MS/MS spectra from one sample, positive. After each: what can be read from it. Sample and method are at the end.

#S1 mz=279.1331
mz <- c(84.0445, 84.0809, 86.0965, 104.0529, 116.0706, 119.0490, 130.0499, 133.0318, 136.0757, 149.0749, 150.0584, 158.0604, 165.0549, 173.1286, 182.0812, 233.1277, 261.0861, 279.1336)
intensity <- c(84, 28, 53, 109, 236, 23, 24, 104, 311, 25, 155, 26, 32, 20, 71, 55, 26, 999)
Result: Ion C14H19N2O4+, likely [M+H]+ of C14H18N2O4; structure open. Class: Carboxylic acids and derivatives. (p = 0.91). tR 0.5 min.
Possible structures for C14H18N2O4 [M+H]+ (probability): tyrosyl-proline, NC(Cc1ccc(O)cc1)C(=O)N1CCCC1C(=O)O (0.30); prolyltyrosine, O=C(O)C(Cc1ccc(O)cc1)NC(=O)C1CCCN1 (0.03); not listed (0.67)
Peaks: 84.0445 C4H6NO+; 84.0809 C5H10N+; 86.0965 C5H12N+; 116.0706 C5H10NO2+; 119.0490 C8H7O+; 130.0499 C5H8NO3+; 136.0757 C8H10NO+; 158.0604 C10H8NO+; 165.0549 C9H9O3+; 182.0812 C9H12NO3+ (C5H7NO lost); 233.1277 C13H17N2O2+ (CH2O2 lost); 279.1336 C14H19N2O4+ precursor

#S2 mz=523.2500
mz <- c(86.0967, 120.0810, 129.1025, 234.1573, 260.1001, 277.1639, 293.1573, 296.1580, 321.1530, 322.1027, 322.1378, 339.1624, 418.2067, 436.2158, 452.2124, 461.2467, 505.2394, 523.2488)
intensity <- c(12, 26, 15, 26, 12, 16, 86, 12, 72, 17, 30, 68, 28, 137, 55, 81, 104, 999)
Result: Ion C21H36N6NaO8+, likely [M+Na]+ of C21H36N6O8; structure open. Class: Polypeptides. (p = 0.98). tR 0.7 min.
Peaks: 86.0967 C5H12N+; 120.0810 C8H10N+; 129.1025 C6H13N2O+; 234.1573 C11H21N3NaO+; 296.1580 C12H23N3NaO4+; 322.1027 C14H16N3O6+; 322.1378 C13H21N3NaO5+; 436.2158 C18H31N5NaO6+ (C3H5NO2 lost); 461.2467 C20H34N6NaO5+ (CH2O3 lost); 505.2394 C21H34N6NaO7+ (H2O lost); 523.2488 C21H36N6NaO8+ precursor

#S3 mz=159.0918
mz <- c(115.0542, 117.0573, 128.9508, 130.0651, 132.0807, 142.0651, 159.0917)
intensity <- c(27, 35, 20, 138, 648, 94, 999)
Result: Ion C10H11N2+, likely [M+H]+ of C10H10N2; structure open. (p = 0.81). tR 1.1 min.
Possible structures for C10H10N2 [M+H]+ (probability): 1,2,3,4-tetrahydropyrrolo[2,3-b]indole, c1ccc2c3c([nH]c2c1)NCC3 (0.15); not listed (0.85)
Peaks: 115.0542 C9H7+ (CH4N2 lost); 130.0651 C9H8N+ (CH3N lost); 132.0807 C9H10N+ (HCN lost); 142.0651 C10H8N+ (NH3 lost); 159.0917 C10H11N2+ precursor

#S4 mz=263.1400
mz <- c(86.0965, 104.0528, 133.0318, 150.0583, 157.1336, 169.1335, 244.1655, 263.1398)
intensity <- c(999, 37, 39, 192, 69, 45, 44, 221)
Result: Formula only (level 4): C14H18N2O3, [M+H]+. tR 1.3 min.
Peaks: 86.0965 C5H12N+; 263.1398 C14H19N2O3+ precursor

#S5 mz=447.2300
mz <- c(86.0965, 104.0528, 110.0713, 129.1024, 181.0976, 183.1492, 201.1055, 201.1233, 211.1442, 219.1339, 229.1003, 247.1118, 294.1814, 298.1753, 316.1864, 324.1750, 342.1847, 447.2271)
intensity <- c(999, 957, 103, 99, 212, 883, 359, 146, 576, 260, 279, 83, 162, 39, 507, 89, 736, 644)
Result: Ion C19H35N4O6S+, likely [M+H]+ of C19H34N4O6S; structure open. (p = 0.99). tR 1.8 min.
Peaks: 86.0965 C5H12N+; 104.0528 C4H10NS+; 110.0713 C5H8N3+; 129.1024 C6H13N2O+; 181.0976 C9H13N2O2+; 183.1492 C10H19N2O+; 201.1055 C9H17N2OS+; 201.1233 C9H17N2O3+; 211.1442 C11H19N2O2+; 219.1339 C9H19N2O4+; 247.1118 C10H19N2O3S+; 294.1814 C15H24N3O3+; 316.1864 C14H26N3O5+; 324.1750 C16H26N3O2S+; 342.1847 C16H28N3O3S+; 447.2271 C19H35N4O6S+ precursor

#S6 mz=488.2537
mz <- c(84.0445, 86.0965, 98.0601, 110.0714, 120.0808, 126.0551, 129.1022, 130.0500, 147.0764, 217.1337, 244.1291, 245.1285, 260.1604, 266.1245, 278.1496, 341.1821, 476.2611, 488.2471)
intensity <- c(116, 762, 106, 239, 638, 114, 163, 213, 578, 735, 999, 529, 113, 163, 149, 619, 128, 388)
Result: The ion is C21H38N5O6S+. Another ion of the same compound would help confirm this. (p = 0.92). tR 1.9 min.
Peaks: 84.0445 C4H6NO+; 86.0965 C5H12N+; 98.0601 C5H8NO+; 110.0714 C5H8N3+; 120.0808 C8H10N+; 126.0551 C6H8NO2+; 129.1022 C6H13N2O+; 130.0500 C5H8NO3+; 147.0764 C5H11N2O3+; 217.1337 C13H17N2O+; 244.1291 C10H18N3O4+; 245.1285 C14H17N2O2+; 260.1604 C11H22N3O4+; 266.1245 C11H16N5O3+; 278.1496 C14H20N3O3+; 341.1821 C15H25N4O5+

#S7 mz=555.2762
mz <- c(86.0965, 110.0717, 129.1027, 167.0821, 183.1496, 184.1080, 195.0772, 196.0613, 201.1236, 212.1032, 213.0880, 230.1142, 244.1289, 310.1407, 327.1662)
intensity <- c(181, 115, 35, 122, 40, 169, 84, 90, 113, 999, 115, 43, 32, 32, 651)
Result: Ion C24H39N6O9+, likely [M+H]+ of C24H38N6O9; structure open. Class: Polypeptides. (p = 0.97). tR 1.9 min.
Possible structures for C24H38N6O9 [M+H]+ (probability): CCC(C)C(NC(=O)C(N)CC(=O)O)C(=O)N1CCCC1C(=O)NC(CC(N)=O)C(=O)N1CCCC1C(=O)O (in silico) (0.07); CC(C)CC(NC(=O)C(N)CC(=O)O)C(=O)N1CCCC1C(=O)NC(CC(N)=O)C(=O)N1CCCC1C(=O)O (in silico) (0.03); not listed (0.90)
Peaks: 86.0965 C5H12N+; 110.0717 C5H8N3+; 167.0821 C8H11N2O2+; 183.1496 C10H19N2O+; 184.1080 C8H14N3O2+; 195.0772 C9H11N2O3+; 201.1236 C9H17N2O3+; 212.1032 C9H14N3O3+; 230.1142 C9H16N3O4+

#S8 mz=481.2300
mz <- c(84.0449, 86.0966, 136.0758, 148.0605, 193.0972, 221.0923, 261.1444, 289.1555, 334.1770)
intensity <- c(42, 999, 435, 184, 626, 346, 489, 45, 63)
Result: Ion C22H33N4O8+, likely [M+H]+ of C22H32N4O8; structure open. Class: Polypeptides. (p = 1.00). tR 1.9 min.
Possible structures for C22H32N4O8 [M+H]+ (probability): CC(C)CC(NC(=O)C(Cc1ccc(O)cc1)NC(=O)CN)C(=O)NC(CCC(=O)O)C(=O)O (in silico) (0.19); CCC(C)C(NC(=O)C(Cc1ccc(O)cc1)NC(=O)CN)C(=O)NC(CCC(=O)O)C(=O)O (in silico) (0.03); not listed (0.78)
Peaks: 84.0449 C4H6NO+; 86.0966 C5H12N+; 136.0758 C8H10NO+; 148.0605 C5H10NO4+; 193.0972 C10H13N2O2+; 221.0923 C11H13N2O3+; 261.1444 C11H21N2O5+; 289.1555 C16H21N2O3+; 334.1770 C17H24N3O4+

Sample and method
The study covers: Pseudomonas, Bacillus
Mass spectrometer: Q Exactive
Study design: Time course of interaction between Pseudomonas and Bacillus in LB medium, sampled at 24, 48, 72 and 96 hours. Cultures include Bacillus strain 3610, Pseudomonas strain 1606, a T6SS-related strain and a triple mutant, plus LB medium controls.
Sample: medium: LB; time: 24 hours
Dataset: Pseud Bac timecourse
